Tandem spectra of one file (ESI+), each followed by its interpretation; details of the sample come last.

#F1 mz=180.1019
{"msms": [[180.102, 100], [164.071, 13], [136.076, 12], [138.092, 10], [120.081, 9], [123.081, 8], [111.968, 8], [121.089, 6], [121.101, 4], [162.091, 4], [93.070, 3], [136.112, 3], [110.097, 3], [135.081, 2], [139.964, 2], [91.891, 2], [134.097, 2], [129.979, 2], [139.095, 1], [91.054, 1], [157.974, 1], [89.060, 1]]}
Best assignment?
Ion formula C10H14NO2+; adduct and structure open. Confidence 1.00. Retention 3.0 min.
Peak assignments: m/z 180.102 precursor | m/z 164.071 C9H10NO2+ loss of CH4 | m/z 162.091 C10H12NO+ loss of H2O | m/z 138.092 C8H12NO+ loss of C2H2O | m/z 136.112 C9H14N+ loss of CO2 | m/z 136.076 C8H10NO+ loss of C2H4O | m/z 135.081 C9H11O+ loss of CH3NO | m/z 134.097 C9H12N+ loss of CH2O2 | m/z 123.081 C8H11O+ loss of C2H3NO | m/z 121.101 C9H13+ loss of CHNO2 | m/z 121.089 C8H11N+• | m/z 120.081 C8H10N+ loss of C2H4O2 | m/z 110.097 C7H12N+ loss of C3H2O2 | m/z 93.070 C7H9+ loss of C3H5NO2 | m/z 91.054 C7H7+ loss of C3H7NO2

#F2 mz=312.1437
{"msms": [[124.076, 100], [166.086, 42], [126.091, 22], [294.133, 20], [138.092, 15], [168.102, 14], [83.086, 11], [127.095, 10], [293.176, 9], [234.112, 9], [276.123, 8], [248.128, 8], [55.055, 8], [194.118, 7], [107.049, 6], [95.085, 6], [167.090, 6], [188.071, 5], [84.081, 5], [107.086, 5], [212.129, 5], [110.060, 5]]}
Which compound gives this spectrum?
Ion formula C15H22NO6+; adduct and structure open. Confidence 1.00. Retention 3.0 min.
Possible structures for C15H21NO6 [M+H]+ (probability): Domoic acid, CC(=CC=CC(C)C(=O)O)C1CNC(C(=O)O)C1CC(=O)O: 10% | something else: 90%
Peak assignments: m/z 294.133 C15H20NO5+ loss of H2O | m/z 276.123 C15H18NO4+ loss of 2 H2O | m/z 248.128 C14H18NO3+ loss of CH2O2 + H2O | m/z 234.112 C13H16NO3+ loss of C2H6O3 | m/z 212.129 C11H18NO3+ | m/z 194.118 C11H16NO2+ | m/z 168.102 C9H14NO2+ | m/z 166.086 C9H12NO2+ | m/z 138.092 C8H12NO+ | m/z 126.091 C7H12NO+ | m/z 124.076 C7H10NO+ | m/z 110.060 C6H8NO+ | m/z 107.086 C8H11+ | m/z 107.049 C7H7O+ | m/z 95.085 C7H11+ | m/z 84.081 C5H10N+ | m/z 83.086 C6H11+ | m/z 55.055 C4H7+

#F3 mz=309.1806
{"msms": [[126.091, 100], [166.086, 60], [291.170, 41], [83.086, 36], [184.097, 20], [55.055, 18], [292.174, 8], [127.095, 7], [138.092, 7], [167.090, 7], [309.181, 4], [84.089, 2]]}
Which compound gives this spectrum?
Best ion formula, uncertain: C16H25N2O4+. This ion alone may not settle the call. Confidence 0.57. Retention 3.0 min.
Peak assignments: m/z 309.181 precursor | m/z 291.170 C16H23N2O3+ loss of H2O | m/z 184.097 C9H14NO3+ | m/z 166.086 C9H12NO2+ | m/z 138.092 C8H12NO+ | m/z 126.091 C7H12NO+ | m/z 83.086 C6H11+ | m/z 55.055 C4H7+

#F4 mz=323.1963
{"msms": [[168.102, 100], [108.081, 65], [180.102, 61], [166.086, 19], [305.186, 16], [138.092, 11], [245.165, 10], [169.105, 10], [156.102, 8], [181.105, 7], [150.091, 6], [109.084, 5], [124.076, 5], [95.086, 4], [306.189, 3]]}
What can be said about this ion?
Best ion formula, uncertain: C17H27N2O4+. Confidence 0.64. Retention 3.1 min.
Peak assignments: m/z 305.186 C17H25N2O3+ loss of H2O | m/z 245.165 C15H21N2O+ loss of C2H6O3 | m/z 180.102 C10H14NO2+ | m/z 168.102 C9H14NO2+ | m/z 166.086 C9H12NO2+ | m/z 156.102 C8H14NO2+ | m/z 150.091 C9H12NO+ | m/z 138.092 C8H12NO+ | m/z 124.076 C7H10NO+ | m/z 108.081 C7H10N+

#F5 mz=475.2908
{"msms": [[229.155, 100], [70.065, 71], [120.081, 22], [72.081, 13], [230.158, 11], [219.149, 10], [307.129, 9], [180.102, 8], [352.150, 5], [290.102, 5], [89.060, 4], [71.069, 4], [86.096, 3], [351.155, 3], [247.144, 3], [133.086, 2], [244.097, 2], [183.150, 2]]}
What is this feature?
C25H39N4O5+; most likely C25H38N4O5 as [M+H]+. No structure assigned. Confidence 0.99. Retention 3.1 min.
Possible structures for C25H38N4O5 [M+H]+ (probability): CCC(C)C(NC(=O)C1CCCN1C(=O)C(Cc1ccccc1)NC(=O)C(N)C(C)C)C(=O)O (in silico): 8% | CC(C)CC(NC(=O)C1CCCN1C(=O)C(Cc1ccccc1)NC(=O)C(N)C(C)C)C(=O)O (in silico): 7% | something else: 85%
Peak assignments: m/z 307.129 C15H19N2O5+ | m/z 290.102 C15H16NO5+ | m/z 229.155 C11H21N2O3+ | m/z 219.149 C13H19N2O+ | m/z 180.102 C10H14NO2+ | m/z 120.081 C8H10N+ | m/z 72.081 C4H10N+ | m/z 70.065 C4H8N+

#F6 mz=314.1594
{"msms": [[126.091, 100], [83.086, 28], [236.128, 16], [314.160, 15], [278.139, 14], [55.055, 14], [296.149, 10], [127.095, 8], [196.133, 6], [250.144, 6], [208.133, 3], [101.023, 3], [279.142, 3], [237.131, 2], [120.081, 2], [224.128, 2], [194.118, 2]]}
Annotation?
Ion formula C15H24NO6+; adduct and structure open. Likely class: Carboxylic acids and derivatives. Confidence 0.97. Retention 3.1 min.
Peak assignments: m/z 314.160 precursor | m/z 296.149 C15H22NO5+ loss of H2O | m/z 278.139 C15H20NO4+ loss of 2 H2O | m/z 250.144 C14H20NO3+ loss of CH2O2 + H2O | m/z 236.128 C13H18NO3+ loss of C2H6O3 | m/z 196.133 C11H18NO2+ | m/z 126.091 C7H12NO+ | m/z 83.086 C6H11+ | m/z 55.055 C4H7+

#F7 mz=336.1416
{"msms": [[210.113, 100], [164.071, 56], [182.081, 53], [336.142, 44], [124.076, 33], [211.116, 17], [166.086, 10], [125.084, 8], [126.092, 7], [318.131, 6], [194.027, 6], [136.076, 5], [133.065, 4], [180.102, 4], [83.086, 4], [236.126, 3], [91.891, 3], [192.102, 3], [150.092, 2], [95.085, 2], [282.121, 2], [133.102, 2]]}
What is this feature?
Ion formula C15H23NNaO6+; adduct and structure open. This ion alone may not settle the call. Confidence 0.95. Retention 3.1 min.
Peak assignments: m/z 336.142 precursor | m/z 318.131 C15H21NNaO5+ loss of H2O | m/z 210.113 C11H16NO3+ | m/z 182.081 C9H12NO3+ | m/z 180.102 C10H14NO2+ | m/z 166.086 C9H12NO2+ | m/z 164.071 C9H10NO2+ | m/z 136.076 C8H10NO+ | m/z 133.065 C9H9O+ | m/z 126.092 C7H12NO+ | m/z 124.076 C7H10NO+

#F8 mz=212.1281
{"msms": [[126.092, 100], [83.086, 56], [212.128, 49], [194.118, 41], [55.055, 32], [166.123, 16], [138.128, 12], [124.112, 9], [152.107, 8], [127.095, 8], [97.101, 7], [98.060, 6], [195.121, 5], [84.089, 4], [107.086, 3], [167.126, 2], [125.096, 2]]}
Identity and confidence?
Ion formula C11H18NO3+; adduct and structure open. Confidence 1.00. Retention 3.1 min.
Peak assignments: m/z 212.128 precursor | m/z 194.118 C11H16NO2+ loss of H2O | m/z 166.123 C10H16NO+ loss of CH2O2 | m/z 152.107 C9H14NO+ loss of C2H4O2 | m/z 138.128 C9H16N+ loss of C2H2O3 | m/z 126.092 C7H12NO+ loss of C4H6O2 | m/z 124.112 C8H14N+ loss of C3H4O3 | m/z 98.060 C5H8NO+ | m/z 97.101 C7H13+ | m/z 83.086 C6H11+ | m/z 55.055 C4H7+

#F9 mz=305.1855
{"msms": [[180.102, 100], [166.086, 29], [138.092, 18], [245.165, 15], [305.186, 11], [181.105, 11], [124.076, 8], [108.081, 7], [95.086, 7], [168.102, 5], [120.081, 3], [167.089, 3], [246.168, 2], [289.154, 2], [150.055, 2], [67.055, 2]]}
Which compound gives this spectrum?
Ion formula C17H25N2O3+; adduct and structure open. Confidence 0.98. Retention 3.2 min.
Peak assignments: m/z 305.186 precursor | m/z 245.165 C15H21N2O+ loss of C2H4O2 | m/z 180.102 C10H14NO2+ | m/z 168.102 C9H14NO2+ | m/z 166.086 C9H12NO2+ | m/z 138.092 C8H12NO+ | m/z 124.076 C7H10NO+ | m/z 108.081 C7H10N+ | m/z 95.086 C7H11+

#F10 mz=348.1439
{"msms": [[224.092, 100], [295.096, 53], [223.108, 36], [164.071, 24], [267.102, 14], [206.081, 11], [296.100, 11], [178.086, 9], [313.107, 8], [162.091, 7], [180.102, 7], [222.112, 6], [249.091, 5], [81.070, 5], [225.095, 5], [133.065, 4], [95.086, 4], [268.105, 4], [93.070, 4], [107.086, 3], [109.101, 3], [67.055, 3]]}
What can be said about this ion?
Ion formula C18H22NO6+; adduct and structure open. Confidence 0.93. Retention 3.2 min.
Peak assignments: m/z 313.107 C18H17O5+ loss of H2O + NH3 | m/z 295.096 C18H15O4+ loss of 2 H2O + NH3 | m/z 267.102 C17H15O3+ loss of CH7NO3 | m/z 249.091 C17H13O2+ loss of CH9NO4 | m/z 224.092 C11H14NO4+ | m/z 222.112 C12H16NO3+ | m/z 206.081 C11H12NO3+ | m/z 180.102 C10H14NO2+ | m/z 178.086 C10H12NO2+ | m/z 164.071 C9H10NO2+ | m/z 162.091 C10H12NO+ | m/z 133.065 C9H9O+ | m/z 95.086 C7H11+ | m/z 81.070 C6H9+

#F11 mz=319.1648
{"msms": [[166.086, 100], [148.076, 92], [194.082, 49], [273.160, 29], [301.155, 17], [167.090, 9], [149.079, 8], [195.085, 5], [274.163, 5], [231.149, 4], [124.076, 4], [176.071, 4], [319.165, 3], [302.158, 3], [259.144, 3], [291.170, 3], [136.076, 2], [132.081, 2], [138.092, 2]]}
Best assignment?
C17H23N2O4+; most likely C17H22N2O4 as [M+H]+. No structure assigned. Confidence 0.96. Retention 3.2 min.
Peak assignments: m/z 319.165 precursor | m/z 301.155 C17H21N2O3+ loss of H2O | m/z 273.160 C16H21N2O2+ loss of CH2O2 | m/z 231.149 C14H19N2O+ loss of C3H4O3 | m/z 194.082 C10H12NO3+ | m/z 166.086 C9H12NO2+ | m/z 148.076 C9H10NO+ | m/z 124.076 C7H10NO+

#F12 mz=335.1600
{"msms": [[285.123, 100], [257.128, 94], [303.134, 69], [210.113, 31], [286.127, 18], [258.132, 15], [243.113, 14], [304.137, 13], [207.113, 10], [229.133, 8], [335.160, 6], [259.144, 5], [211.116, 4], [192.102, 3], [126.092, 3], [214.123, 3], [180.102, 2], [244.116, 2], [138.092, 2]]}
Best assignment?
C17H23N2O5+; most likely C17H22N2O5 as [M+H]+. No structure assigned. Confidence 0.99. Retention 3.3 min.
Peak assignments: m/z 335.160 precursor | m/z 303.134 C16H19N2O4+ loss of CH4O | m/z 285.123 C16H17N2O3+ loss of CH6O2 | m/z 259.144 C15H19N2O2+ loss of C2H4O3 | m/z 257.128 C15H17N2O2+ loss of C2H6O3 | m/z 243.113 C14H15N2O2+ loss of C3H8O3 | m/z 229.133 C14H17N2O+ | m/z 210.113 C11H16NO3+ | m/z 207.113 C11H15N2O2+

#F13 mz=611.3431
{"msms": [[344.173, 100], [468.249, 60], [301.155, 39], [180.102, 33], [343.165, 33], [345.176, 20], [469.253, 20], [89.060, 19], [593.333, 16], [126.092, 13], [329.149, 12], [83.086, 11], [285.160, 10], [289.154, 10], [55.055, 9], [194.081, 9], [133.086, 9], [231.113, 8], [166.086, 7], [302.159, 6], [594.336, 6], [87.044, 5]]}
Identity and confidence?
C33H47N4O7+; most likely C33H46N4O7 as [M+H]+. No structure assigned. Likely class: Tetrapyrroles and derivatives. Confidence 0.96. Retention 3.3 min.
Peak assignments: m/z 593.333 C33H45N4O6+ loss of H2O | m/z 468.249 C26H34N3O5+ | m/z 344.173 C19H24N2O4+• | m/z 343.165 C19H23N2O4+ | m/z 329.149 C18H21N2O4+ | m/z 301.155 C17H21N2O3+ | m/z 289.154 C16H21N2O3+ | m/z 285.160 C17H21N2O2+ | m/z 231.113 C13H15N2O2+ | m/z 194.081 C10H12NO3+ | m/z 180.102 C10H14NO2+ | m/z 166.086 C9H12NO2+ | m/z 126.092 C7H12NO+ | m/z 87.044 C4H7O2+ | m/z 83.086 C6H11+ | m/z 55.055 C4H7+

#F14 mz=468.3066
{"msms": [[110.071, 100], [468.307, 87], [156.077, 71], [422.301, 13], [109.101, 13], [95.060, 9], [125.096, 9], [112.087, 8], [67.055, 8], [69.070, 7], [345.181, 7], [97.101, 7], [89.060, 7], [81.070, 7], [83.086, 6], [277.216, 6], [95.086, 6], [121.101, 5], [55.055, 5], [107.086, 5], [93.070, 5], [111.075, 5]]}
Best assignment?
C24H42N3O6+; most likely C24H41N3O6 as [M+H]+. No structure assigned. Confidence 0.94. Retention 3.3 min.
Peak assignments: m/z 468.307 precursor | m/z 422.301 C23H40N3O4+ loss of CH2O2 | m/z 277.216 C18H29O2+ | m/z 156.077 C6H10N3O2+ | m/z 125.096 C8H13O+ | m/z 121.101 C9H13+ | m/z 112.087 C5H10N3+ | m/z 110.071 C5H8N3+ | m/z 109.101 C8H13+ | m/z 107.086 C8H11+ | m/z 97.101 C7H13+ | m/z 95.086 C7H11+ | m/z 95.060 C5H7N2+ | m/z 93.070 C7H9+ | m/z 83.086 C6H11+ | m/z 81.070 C6H9+ | m/z 69.070 C5H9+ | m/z 67.055 C5H7+ | m/z 55.055 C4H7+

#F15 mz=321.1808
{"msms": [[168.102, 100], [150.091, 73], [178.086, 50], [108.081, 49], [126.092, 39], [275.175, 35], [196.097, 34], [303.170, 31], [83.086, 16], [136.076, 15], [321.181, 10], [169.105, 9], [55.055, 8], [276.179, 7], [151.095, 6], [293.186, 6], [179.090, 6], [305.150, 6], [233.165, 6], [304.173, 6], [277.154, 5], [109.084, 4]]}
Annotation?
C17H25N2O4+; most likely C17H24N2O4 as [M+H]+. No structure assigned. Confidence 0.92. Retention 3.3 min.
Peak assignments: m/z 321.181 precursor | m/z 305.150 C16H21N2O4+ loss of CH4 | m/z 303.170 C17H23N2O3+ loss of H2O | m/z 293.186 C16H25N2O3+ loss of CO | m/z 277.154 C15H21N2O3+ loss of C2H4O | m/z 275.175 C16H23N2O2+ loss of CH2O2 | m/z 233.165 C14H21N2O+ loss of C3H4O3 | m/z 196.097 C10H14NO3+ | m/z 178.086 C10H12NO2+ | m/z 168.102 C9H14NO2+ | m/z 150.091 C9H12NO+ | m/z 136.076 C8H10NO+ | m/z 126.092 C7H12NO+ | m/z 108.081 C7H10N+ | m/z 83.086 C6H11+ | m/z 55.055 C4H7+

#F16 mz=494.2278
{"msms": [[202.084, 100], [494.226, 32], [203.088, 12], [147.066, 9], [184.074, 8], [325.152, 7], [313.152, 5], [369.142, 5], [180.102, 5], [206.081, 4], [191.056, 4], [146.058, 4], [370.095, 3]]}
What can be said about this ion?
Unassigned. Retention 3.4 min.

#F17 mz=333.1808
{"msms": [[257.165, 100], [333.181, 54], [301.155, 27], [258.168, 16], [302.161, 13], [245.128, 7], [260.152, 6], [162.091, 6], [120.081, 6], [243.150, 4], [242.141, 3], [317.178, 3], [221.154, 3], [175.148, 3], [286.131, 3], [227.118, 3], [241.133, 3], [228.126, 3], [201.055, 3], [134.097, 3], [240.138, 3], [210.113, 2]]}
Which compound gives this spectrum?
C18H25N2O4+; most likely C18H24N2O4 as [M+H]+. No structure assigned. Confidence 0.97. Retention 3.5 min.
Peak assignments: m/z 333.181 precursor | m/z 301.155 C17H21N2O3+ loss of CH4O | m/z 257.165 C16H21N2O+ loss of C2H4O3 | m/z 245.128 C14H17N2O2+ loss of C4H8O2 | m/z 243.150 C15H19N2O+ loss of C3H6O3 | m/z 162.091 C10H12NO+ | m/z 120.081 C8H10N+

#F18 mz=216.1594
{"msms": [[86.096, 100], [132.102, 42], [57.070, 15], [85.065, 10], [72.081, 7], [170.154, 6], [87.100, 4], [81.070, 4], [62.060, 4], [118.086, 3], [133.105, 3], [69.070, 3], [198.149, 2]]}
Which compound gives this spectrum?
Ion formula C11H22NO3+; adduct and structure open. Likely class: Carboxylic acids and derivatives. Confidence 1.00. Retention 3.5 min.
Peak assignments: m/z 170.154 C10H20NO+ loss of CH2O2 | m/z 132.102 C6H14NO2+ loss of C5H8O | m/z 86.096 C5H12N+ | m/z 85.065 C5H9O+ | m/z 72.081 C4H10N+ | m/z 57.070 C4H9+

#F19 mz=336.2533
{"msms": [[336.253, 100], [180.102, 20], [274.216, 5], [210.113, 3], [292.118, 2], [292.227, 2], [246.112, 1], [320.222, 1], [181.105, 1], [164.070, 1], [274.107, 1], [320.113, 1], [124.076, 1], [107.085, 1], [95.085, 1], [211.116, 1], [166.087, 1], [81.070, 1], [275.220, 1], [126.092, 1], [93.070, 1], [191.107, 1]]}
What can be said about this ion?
Ion formula C20H34NO3+; adduct and structure open. Confidence 0.99. Retention 3.5 min.
Peak assignments: m/z 336.253 precursor | m/z 320.222 C19H30NO3+ loss of CH4 | m/z 292.227 C18H30NO2+ loss of C2H4O | m/z 274.216 C18H28NO+ loss of C2H6O2 | m/z 210.113 C11H16NO3+ | m/z 180.102 C10H14NO2+ | m/z 166.087 C9H12NO2+ | m/z 164.070 C9H10NO2+ | m/z 124.076 C7H10NO+ | m/z 107.085 C8H11+ | m/z 95.085 C7H11+ | m/z 81.070 C6H9+

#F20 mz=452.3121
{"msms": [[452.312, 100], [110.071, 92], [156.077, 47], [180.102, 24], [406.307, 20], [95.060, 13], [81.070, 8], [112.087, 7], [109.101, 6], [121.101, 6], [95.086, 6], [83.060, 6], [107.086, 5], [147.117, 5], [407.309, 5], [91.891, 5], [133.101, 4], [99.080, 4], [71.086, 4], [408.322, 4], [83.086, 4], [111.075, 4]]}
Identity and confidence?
C24H42N3O5+; most likely C24H41N3O5 as [M+H]+. No structure assigned. Confidence 0.83. Retention 3.5 min.
Possible structures for C24H41N3O5 [M+H]+ (probability): O=C(CCCCCCCC1OC1CCCCCCCCO)NC(Cc1cnc[nH]1)C(=O)O (in silico): 8% | O=C(O)CCCCCCCCCCCCCCCCC(=O)NC(Cc1cnc[nH]1)C(=O)O (in silico): 8% | something else: 84%
Peak assignments: m/z 452.312 precursor | m/z 408.322 C23H42N3O3+ loss of CO2 | m/z 406.307 C23H40N3O3+ loss of CH2O2 | m/z 180.102 C10H14NO2+ | m/z 156.077 C6H10N3O2+ | m/z 147.117 C11H15+ | m/z 133.101 C10H13+ | m/z 121.101 C9H13+ | m/z 112.087 C5H10N3+ | m/z 110.071 C5H8N3+ | m/z 109.101 C8H13+ | m/z 107.086 C8H11+ | m/z 99.080 C6H11O+ | m/z 95.086 C7H11+ | m/z 95.060 C5H7N2+ | m/z 83.086 C6H11+ | m/z 83.060 C4H7N2+ | m/z 81.070 C6H9+ | m/z 71.086 C5H11+

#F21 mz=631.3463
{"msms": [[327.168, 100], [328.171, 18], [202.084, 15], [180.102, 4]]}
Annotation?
Unassigned. Retention 3.5 min.

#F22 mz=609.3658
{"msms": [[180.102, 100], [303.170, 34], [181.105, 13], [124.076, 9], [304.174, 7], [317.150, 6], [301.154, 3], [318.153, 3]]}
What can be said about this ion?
No annotation. Retention 3.6 min.

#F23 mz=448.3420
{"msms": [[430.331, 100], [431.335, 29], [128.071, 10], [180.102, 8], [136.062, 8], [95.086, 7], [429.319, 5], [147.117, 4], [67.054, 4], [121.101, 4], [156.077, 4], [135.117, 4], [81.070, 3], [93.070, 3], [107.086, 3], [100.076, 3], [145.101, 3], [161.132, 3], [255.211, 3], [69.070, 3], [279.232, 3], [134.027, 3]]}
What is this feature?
Ion formula C27H46NO4+; adduct and structure open. Likely class: Steroids and steroid derivatives. Confidence 1.00. Retention 3.6 min.
Peak assignments: m/z 430.331 C27H44NO3+ loss of H2O | m/z 180.102 C10H14NO2+ | m/z 147.117 C11H15+ | m/z 128.071 C6H10NO2+ | m/z 121.101 C9H13+ | m/z 95.086 C7H11+ | m/z 67.054 C5H7+

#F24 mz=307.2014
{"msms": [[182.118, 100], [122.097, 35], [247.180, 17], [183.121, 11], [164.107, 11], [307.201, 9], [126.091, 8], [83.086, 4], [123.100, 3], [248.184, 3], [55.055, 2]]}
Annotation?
Best ion formula, uncertain: C17H27N2O3+. Confidence 0.51. Retention 3.7 min.
Peak assignments: m/z 307.201 precursor | m/z 247.180 C15H23N2O+ loss of C2H4O2 | m/z 182.118 C10H16NO2+ | m/z 164.107 C10H14NO+ | m/z 126.091 C7H12NO+ | m/z 122.097 C8H12N+

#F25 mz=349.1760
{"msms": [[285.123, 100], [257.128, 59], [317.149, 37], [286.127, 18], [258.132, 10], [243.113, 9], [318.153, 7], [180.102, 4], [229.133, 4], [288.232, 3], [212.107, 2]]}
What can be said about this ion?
C18H25N2O5+; most likely C18H24N2O5 as [M+H]+. No structure assigned. Confidence 0.94. Retention 3.7 min.
Peak assignments: m/z 317.149 C17H21N2O4+ loss of CH4O | m/z 285.123 C16H17N2O3+ loss of C2H8O2 | m/z 257.128 C15H17N2O2+ loss of C3H8O3 | m/z 243.113 C14H15N2O2+

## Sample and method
Organism or sample type: Homo sapiens
Acquired on: Q Exactive
Study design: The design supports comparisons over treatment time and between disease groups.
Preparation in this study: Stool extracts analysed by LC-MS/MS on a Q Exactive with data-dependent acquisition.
Sample: clinical group: Crohn's disease; material: feces; time: week 3
Project: Untargeted Metabolomics Samples UCSD
Keywords: untargeted metabolomics, LCMS
Repository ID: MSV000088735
